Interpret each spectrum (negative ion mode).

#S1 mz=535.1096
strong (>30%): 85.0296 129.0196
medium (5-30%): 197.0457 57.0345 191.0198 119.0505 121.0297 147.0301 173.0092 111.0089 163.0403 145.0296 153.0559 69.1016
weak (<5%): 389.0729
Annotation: Ion C24H23O14-, likely [M-H]- of C24H24O14; structure open. Class: Organooxygen compounds. Collision energy 27.5.

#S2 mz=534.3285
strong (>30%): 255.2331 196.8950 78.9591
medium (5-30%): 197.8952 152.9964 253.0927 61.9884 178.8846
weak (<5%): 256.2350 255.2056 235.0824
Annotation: No annotation. Collision energy 27.5.

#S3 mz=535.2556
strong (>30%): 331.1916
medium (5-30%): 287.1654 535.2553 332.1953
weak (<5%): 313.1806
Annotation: Ion C28H39O10-, likely [M-H]- of C28H40O10; structure open. Class: Prenol lipids. Collision energy 27.5.

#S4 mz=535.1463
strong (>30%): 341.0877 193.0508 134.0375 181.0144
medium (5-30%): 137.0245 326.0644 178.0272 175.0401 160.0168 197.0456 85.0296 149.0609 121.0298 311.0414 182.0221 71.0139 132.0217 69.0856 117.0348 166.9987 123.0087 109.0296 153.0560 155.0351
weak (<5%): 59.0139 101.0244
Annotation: The ion is C25H27O13-. Collision energy 27.5.

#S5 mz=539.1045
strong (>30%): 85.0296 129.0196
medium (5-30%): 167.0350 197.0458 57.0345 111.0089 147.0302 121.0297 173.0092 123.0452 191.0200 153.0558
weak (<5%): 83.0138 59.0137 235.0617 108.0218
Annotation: Ion C23H23O15-, likely [M-H]- of C23H24O15; structure open. Class: Organooxygen compounds. Collision energy 27.5.
Structure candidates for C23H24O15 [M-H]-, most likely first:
COc1cc(C(=O)OC(C(=O)O)C(O)C(O)C(OC(=O)c2cc(OC)c(O)c(OC)c2)C(=O)O)ccc1O (in silico) (0.11)
not listed (0.89)

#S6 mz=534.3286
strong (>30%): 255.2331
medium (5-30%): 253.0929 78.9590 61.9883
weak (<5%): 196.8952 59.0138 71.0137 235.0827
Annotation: No annotation. Collision energy 27.5.

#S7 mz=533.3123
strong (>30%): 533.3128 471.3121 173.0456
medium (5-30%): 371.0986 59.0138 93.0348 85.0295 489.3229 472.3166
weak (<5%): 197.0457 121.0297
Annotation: Ion C30H45O8-, likely [M-H]- of C30H46O8; structure open. Collision energy 27.5.

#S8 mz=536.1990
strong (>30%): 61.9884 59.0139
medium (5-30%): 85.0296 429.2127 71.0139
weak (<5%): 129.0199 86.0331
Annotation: Level 4: C22H34NO14-. Collision energy 27.5.

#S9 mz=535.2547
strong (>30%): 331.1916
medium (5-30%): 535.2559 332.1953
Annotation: Ion C28H39O10-, likely [M-H]- of C28H40O10; structure open. Class: Prenol lipids. Collision energy 27.5.

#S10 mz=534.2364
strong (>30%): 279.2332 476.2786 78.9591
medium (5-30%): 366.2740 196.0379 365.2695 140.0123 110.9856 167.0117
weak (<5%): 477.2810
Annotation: No annotation. Collision energy 27.5.

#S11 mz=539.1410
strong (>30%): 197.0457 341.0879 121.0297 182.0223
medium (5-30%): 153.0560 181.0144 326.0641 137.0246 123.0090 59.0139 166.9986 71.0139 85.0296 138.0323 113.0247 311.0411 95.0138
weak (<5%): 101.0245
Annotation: The ion is C24H27O14-. Class: Tannins. Collision energy 27.5.

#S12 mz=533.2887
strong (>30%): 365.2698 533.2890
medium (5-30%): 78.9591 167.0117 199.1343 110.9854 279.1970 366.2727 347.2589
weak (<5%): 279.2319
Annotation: Not annotated. Collision energy 27.5.

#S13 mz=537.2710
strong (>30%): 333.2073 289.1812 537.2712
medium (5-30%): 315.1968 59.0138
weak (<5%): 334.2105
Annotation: Ion C28H41O10-, likely [M-H]- of C28H42O10; structure open. Class: Prenol lipids. Collision energy 27.5.
Structure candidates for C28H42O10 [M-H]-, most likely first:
CC(=O)OCC1OC(Oc2c(C(C)CO)cc3c(c2O)C2(C)CCC(O)C(C)(C)C2CC3)C(O)C(O)C1O (in silico) (0.14)
6'-O-Acetylpaiculoside II, C=C1C2CC(O)C3C4(C)CCCC(C)(C(=O)OC5OC(COC(C)=O)C(O)C(O)C5O)C4CCC3(C2)C1O (0.03)
not listed (0.83)

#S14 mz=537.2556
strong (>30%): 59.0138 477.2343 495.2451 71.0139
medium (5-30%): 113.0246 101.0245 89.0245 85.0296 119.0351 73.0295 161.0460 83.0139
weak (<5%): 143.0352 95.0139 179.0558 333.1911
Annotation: The ion is C24H41O13-. Collision energy 27.5.

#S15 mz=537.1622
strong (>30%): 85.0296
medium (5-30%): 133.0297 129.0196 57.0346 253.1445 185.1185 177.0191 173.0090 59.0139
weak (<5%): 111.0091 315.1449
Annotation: Ion C25H29O13-, likely [M-H]- of C25H30O13; structure open. Collision energy 27.5.

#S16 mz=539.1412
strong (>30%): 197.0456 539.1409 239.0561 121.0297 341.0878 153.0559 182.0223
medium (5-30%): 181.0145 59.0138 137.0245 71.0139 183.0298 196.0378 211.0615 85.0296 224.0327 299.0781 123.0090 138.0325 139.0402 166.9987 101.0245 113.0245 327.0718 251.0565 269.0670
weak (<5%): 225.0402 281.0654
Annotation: The ion is C24H27O14-. Class: Tannins. Collision energy 27.5.

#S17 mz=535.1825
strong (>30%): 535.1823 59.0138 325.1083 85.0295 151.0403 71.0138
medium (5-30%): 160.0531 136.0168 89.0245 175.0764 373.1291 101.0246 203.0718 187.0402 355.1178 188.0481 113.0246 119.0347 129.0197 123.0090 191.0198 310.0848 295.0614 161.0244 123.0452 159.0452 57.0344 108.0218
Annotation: Ion C26H31O12-, likely [M-H]- of C26H32O12; structure open. Class: Lignan glycosides. Collision energy 27.5.
Structure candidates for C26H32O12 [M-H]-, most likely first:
4beta-[(beta-glucopyranosyl)hydroxy]-pinoresinol, COc1cc(C2OC(OC3OC(CO)C(O)C(O)C3O)C3C(c4ccc(O)c(OC)c4)OCC23)ccc1O (0.04)
1-Hydroxypinoresinol 1-O-glucoside, COc1cc(C2OCC3(OC4OC(CO)C(O)C(O)C4O)C(c4ccc(O)c(OC)c4)OCC23)ccc1O (0.04)
COc1cc(C(=O)C2COC(c3ccc(O)c(OC)c3)C2COC2OC(CO)C(O)C(O)C2O)ccc1O (in silico) (0.03)
not listed (0.89)

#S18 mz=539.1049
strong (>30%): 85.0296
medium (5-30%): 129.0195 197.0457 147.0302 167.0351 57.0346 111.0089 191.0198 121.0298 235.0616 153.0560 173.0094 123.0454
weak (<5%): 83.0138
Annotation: Ion C23H23O15-, likely [M-H]- of C23H24O15; structure open. Class: Organooxygen compounds. Collision energy 27.5.
Structure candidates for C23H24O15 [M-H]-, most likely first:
COc1cc(C(=O)OC(C(=O)O)C(O)C(O)C(OC(=O)c2cc(OC)c(O)c(OC)c2)C(=O)O)ccc1O (in silico) (0.11)
not listed (0.89)

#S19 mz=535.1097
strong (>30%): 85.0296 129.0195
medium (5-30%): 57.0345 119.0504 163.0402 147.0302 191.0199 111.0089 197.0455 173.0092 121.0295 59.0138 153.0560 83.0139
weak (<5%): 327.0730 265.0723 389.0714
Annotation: Ion C24H23O14-, likely [M-H]- of C24H24O14; structure open. Class: Organooxygen compounds. Collision energy 27.5.

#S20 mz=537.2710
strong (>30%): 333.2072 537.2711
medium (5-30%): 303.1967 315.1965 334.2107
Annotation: Ion C28H41O10-, likely [M-H]- of C28H42O10; structure open. Class: Prenol lipids. Collision energy 27.5.
Structure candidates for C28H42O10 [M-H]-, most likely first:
CC(=O)OCC1OC(Oc2c(C(C)CO)cc3c(c2O)C2(C)CCC(O)C(C)(C)C2CC3)C(O)C(O)C1O (in silico) (0.14)
6'-O-Acetylpaiculoside II, C=C1C2CC(O)C3C4(C)CCCC(C)(C(=O)OC5OC(COC(C)=O)C(O)C(O)C5O)C4CCC3(C2)C1O (0.03)
not listed (0.83)

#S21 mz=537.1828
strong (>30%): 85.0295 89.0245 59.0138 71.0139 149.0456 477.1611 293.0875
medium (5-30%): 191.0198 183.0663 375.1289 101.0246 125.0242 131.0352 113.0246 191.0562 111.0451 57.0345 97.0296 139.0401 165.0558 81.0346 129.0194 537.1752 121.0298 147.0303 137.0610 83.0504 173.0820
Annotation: The ion is C22H33O15-. Collision energy 27.5.

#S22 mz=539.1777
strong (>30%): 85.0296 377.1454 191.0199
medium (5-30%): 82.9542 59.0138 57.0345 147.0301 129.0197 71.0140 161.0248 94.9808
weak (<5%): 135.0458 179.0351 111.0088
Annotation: Ion C25H31O13-, likely [M-H]- of C25H32O13; structure open. Collision energy 27.5.

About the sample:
Organism listed for the study: Leonurus japonicus
MS platform: Q Exactive
Dataset: Reference metabolome of Leonurus japonicus, several tissues, redundant spectra removed
